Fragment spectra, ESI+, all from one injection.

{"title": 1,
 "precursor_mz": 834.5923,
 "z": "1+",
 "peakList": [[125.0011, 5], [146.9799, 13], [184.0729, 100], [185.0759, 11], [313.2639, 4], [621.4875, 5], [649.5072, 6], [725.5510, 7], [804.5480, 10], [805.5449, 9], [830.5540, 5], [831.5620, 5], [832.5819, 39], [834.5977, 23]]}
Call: Ion C48H85NO8P+, likely [M+H]+ of C48H84NO8P; structure open. Class: Glycerophospholipids. RT = 13.8 min.
Fragment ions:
  725.5510 C42H78O7P+
  804.5480 C46H79NO8P+
  834.5977 precursor

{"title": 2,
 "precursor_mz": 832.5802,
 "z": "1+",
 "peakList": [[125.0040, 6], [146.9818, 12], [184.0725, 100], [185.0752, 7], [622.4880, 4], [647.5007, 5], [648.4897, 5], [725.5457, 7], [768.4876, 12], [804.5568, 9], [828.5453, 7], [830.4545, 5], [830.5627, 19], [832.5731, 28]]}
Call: Ion C48H83NO8P+, likely [M+H]+ of C48H82NO8P; structure open. Class: Glycerophospholipids. RT = 13.9 min.
Fragment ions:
  725.5457 C42H78O7P+
  804.5568 C46H79NO8P+

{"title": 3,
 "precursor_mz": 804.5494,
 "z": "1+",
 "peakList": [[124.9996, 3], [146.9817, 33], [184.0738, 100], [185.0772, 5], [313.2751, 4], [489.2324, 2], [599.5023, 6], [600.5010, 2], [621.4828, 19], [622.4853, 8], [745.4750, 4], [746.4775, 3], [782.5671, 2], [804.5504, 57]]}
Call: Composition C44H80NNaO8P+; not identified further. Class: Glycerophospholipids. RT = 13.8 min.
Fragment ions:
  313.2751 C19H37O3+
  804.5504 precursor

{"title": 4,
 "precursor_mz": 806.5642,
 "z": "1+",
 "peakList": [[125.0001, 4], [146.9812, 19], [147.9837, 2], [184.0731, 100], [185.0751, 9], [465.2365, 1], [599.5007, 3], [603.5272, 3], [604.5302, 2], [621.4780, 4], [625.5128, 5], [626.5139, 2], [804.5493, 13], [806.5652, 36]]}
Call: Ion C46H81NO8P+, likely [M+H]+ of C46H80NO8P; structure open. Class: Glycerophospholipids. RT = 13.5 min

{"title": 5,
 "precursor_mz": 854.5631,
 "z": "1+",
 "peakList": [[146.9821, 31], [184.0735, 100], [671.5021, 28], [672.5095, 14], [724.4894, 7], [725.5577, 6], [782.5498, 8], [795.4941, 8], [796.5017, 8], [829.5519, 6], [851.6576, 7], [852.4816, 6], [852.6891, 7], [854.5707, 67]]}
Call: Composition C48H82NNaO8P+; not identified further. Class: Glycerophospholipids. RT = 13.6 min.
Fragment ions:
  795.4941 C45H73NaO8P+
  854.5707 precursor

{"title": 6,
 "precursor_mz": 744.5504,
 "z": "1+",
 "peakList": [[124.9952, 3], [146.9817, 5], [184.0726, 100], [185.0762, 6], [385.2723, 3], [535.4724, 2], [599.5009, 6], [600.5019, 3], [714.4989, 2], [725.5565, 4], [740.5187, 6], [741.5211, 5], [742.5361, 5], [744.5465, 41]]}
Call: Ion C41H79NO8P+, likely [M+H]+ of C41H78NO8P; structure open. Class: Glycerophospholipids. RT = 13.8 min

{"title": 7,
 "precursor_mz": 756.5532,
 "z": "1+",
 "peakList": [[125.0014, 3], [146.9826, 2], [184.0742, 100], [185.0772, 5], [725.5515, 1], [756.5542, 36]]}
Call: Ion C42H79NO8P+, likely [M+H]+ of C42H78NO8P; structure open. Class: Glycerophospholipids. RT = 13.9 min

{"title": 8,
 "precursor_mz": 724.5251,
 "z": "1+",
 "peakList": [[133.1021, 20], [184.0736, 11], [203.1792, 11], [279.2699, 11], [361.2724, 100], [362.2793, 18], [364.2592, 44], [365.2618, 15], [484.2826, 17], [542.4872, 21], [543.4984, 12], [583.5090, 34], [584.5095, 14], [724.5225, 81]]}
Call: Composition C41H75NO7P+; not identified further. Class: Glycerophospholipids. RT = 13.9 min.
Fragment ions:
  133.1021 C10H13+
  203.1792 C15H23+
  279.2699 C19H35O+
  361.2724 C23H37O3+
  362.2793 C19H41NO3P+
  364.2592 C18H39NO4P+
  484.2826 C25H43NO6P+
  583.5090 C39H67O3+
  724.5225 precursor

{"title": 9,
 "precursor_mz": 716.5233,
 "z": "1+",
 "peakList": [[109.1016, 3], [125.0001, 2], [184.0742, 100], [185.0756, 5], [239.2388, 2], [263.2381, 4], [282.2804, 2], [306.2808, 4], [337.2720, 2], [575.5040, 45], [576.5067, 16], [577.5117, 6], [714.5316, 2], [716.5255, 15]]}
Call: Composition C39H75NO8P+; not identified further. Class: Glycerophospholipids. RT = 13.9 min.
Fragment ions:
  575.5040 C37H67O4+
  716.5255 precursor

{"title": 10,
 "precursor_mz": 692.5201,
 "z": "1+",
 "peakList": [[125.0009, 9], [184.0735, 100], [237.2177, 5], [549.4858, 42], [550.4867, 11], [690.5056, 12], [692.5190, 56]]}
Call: Fragments are those of a phosphatidylcholine. Mass fits PC 29:0, C37H74NO8P, as [M+H]+. RT = 13.6 min.
Fragment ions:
  549.4858 C35H65O4+
  692.5190 precursor

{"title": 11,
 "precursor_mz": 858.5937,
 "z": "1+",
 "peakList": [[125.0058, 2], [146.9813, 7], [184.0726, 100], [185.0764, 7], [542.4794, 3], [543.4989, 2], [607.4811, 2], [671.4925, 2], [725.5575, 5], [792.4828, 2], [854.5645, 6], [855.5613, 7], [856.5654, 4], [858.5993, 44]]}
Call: [M+H]+ of PC 42:8, C50H84NO8P. RT = 13.5 min

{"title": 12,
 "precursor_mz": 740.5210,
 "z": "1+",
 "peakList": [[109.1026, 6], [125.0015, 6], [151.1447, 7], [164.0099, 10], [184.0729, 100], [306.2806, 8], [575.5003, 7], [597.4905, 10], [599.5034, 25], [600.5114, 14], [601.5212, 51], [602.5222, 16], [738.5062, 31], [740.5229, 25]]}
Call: Composition C41H75NO8P+; not identified further. Class: Glycerophospholipids. RT = 13.9 min.
Fragment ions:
  109.1026 C8H13+
  164.0099 C4H7NO4P+
  306.2806 C20H36NO+
  599.5034 C39H67O4+
  600.5114 C35H71NO4P+
  601.5212 C39H69O4+
  740.5229 precursor

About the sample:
Source: Homo sapiens
Instrument: maXis
Study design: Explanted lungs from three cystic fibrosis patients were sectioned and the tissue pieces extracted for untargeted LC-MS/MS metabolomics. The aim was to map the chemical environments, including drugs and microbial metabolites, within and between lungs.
Material: lung tissue
Clinical group: cystic fibrosis
Extract: ethyl acetate:methanol:water 2:2:1
Data set: Cystic Fibrosis Human lung tissue
